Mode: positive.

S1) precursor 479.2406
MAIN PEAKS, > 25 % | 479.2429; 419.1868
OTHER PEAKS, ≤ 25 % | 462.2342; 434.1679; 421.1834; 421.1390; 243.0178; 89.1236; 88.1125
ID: Unassigned. Observed at 1.1 min.

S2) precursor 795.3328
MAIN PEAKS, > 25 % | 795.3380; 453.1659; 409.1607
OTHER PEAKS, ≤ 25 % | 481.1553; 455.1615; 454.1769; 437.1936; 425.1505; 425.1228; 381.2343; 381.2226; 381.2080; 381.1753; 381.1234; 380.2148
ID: Ion formula C44H52NaO12+; adduct and structure open. (p = 0.96). Observed at 0.6 min.
Peak assignments: 453.1659 C27H26NaO5+; 455.1615 C30H24NaO3+; 795.3380 precursor

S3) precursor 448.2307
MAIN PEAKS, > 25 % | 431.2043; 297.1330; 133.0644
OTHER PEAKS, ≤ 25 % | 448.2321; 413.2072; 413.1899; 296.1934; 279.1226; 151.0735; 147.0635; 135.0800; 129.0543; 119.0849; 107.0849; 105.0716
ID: Likely formula C24H30O7 ([M+NH4]+, ion C24H34NO7+). (p = 0.97). Observed at 0.7 min.
Peak assignments: 133.0644 C9H9O+; 279.1226 C15H19O5+; 297.1330 C15H21O6+; 431.2043 C24H31O7+ (NH3 lost); 448.2321 precursor

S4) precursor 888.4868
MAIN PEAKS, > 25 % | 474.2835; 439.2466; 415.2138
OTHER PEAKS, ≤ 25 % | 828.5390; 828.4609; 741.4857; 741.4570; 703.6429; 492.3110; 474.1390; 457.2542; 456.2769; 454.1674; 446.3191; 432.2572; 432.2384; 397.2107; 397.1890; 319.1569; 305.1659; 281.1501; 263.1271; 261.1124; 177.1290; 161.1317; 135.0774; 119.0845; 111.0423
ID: No annotation. Observed at 1.0 min.

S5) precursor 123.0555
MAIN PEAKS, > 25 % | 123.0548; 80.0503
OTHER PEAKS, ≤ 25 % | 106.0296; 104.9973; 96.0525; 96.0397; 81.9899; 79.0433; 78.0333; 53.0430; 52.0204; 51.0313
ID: Neutral formula C6H6N2O ([M+H]+); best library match Nicotinamide, SMILES NC(=O)c1cccnc1. Class: Pyridines and derivatives. Observed at 0.4 min.
Peak assignments: 78.0333 C5H4N+ (CH3NO lost); 80.0503 C5H6N+ (HNCO lost); 106.0296 C6H4NO+ (NH3 lost); 123.0548 precursor

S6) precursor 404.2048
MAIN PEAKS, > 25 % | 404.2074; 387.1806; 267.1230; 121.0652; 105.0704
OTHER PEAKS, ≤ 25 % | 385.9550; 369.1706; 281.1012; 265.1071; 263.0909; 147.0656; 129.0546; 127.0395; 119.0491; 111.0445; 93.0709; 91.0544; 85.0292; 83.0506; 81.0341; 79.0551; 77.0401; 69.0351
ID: Likely formula C22H26O6 ([M+NH4]+, ion C22H30NO6+). (p = 0.99). Observed at 0.5 min.
Peak assignments: 93.0709 C7H9+; 105.0704 C8H9+; 121.0652 C8H9O+; 129.0546 C6H9O3+; 147.0656 C6H11O4+; 267.1230 C14H19O5+; 281.1012 C14H17O6+; 369.1706 C22H25O5+ (H2O + NH3 lost); 387.1806 C22H27O6+ (NH3 lost); 404.2074 precursor
Structure candidates for C22H26O6 [M+NH4]+, most likely first: Cc1ccc(C2OC3COC(c4ccc(C)cc4)OC3C(C(O)CO)O2)cc1 (0.47); Cc1cccc(C2OC3COC(c4cccc(C)c4)OC3C(C(O)CO)O2)c1 (0.06); Cc1ccccc1C1OC2COC(c3ccccc3C)OC2C(C(O)CO)O1 (0.05); Cc1ccc(C2OCC(C3OC(c4ccc(C)cc4)OC3C(O)CO)O2)cc1 (0.04); none of these (0.38)

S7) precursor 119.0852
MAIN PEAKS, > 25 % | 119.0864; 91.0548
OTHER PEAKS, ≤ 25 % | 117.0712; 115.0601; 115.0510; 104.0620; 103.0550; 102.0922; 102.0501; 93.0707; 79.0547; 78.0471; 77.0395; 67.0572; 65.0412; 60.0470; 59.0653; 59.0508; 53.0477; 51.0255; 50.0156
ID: Ion formula C9H11+; adduct and structure open. Class: Benzene and substituted derivatives. (p = 1.00). Observed at 0.6 min.
Peak assignments: 77.0395 C6H5+ (C3H6 lost); 78.0471 C6H6+•; 79.0547 C6H7+ (C3H4 lost); 91.0548 C7H7+ (C2H4 lost); 93.0707 C7H9+ (C2H2 lost); 103.0550 C8H7+ (CH4 lost); 104.0620 C8H8+•; 119.0864 precursor

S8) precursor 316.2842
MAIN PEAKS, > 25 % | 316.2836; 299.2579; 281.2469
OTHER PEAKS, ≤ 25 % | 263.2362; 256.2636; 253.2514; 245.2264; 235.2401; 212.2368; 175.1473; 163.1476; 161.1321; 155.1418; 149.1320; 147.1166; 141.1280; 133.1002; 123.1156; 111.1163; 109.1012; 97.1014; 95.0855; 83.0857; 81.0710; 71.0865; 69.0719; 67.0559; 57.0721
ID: Likely formula C18H34O3 ([M+NH4]+, ion C18H38NO3+). Class: Fatty Acyls. (p = 0.98). Observed at 1.0 min.
Peak assignments: 245.2264 C18H29+ (H9NO3 lost); 253.2514 C17H33O+ (CH5NO2 lost); 256.2636 C16H34NO+ (C2H4O2 lost); 263.2362 C18H31O+ (2 H2O + NH3 lost); 281.2469 C18H33O2+ (H2O + NH3 lost); 299.2579 C18H35O3+ (NH3 lost); 316.2836 precursor
Structure candidates for C18H34O3 [M+NH4]+, most likely first: 10-Oxooctadecanoic acid, CCCCCCCCC(=O)CCCCCCCCC(=O)O (0.19); FA 18:1+1O, CCCCCCCCC1OC1CCCCCCCC(=O)O (0.13); 9-Oxooctadecanoic acid, CCCCCCCCCC(=O)CCCCCCCC(=O)O (0.10); 8-oxo-octadecanoic acid, CCCCCCCCCCC(=O)CCCCCCC(=O)O (0.03); 12-Oxooctadecanoic acid, CCCCCCC(=O)CCCCCCCCCCC(=O)O (0.03); none of these (0.52)

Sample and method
Species: Mus musculus
Time: 24 weeks of age
Treatment: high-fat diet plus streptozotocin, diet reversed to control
Material: sciatic nerve
Strain: C57BL/6
Title: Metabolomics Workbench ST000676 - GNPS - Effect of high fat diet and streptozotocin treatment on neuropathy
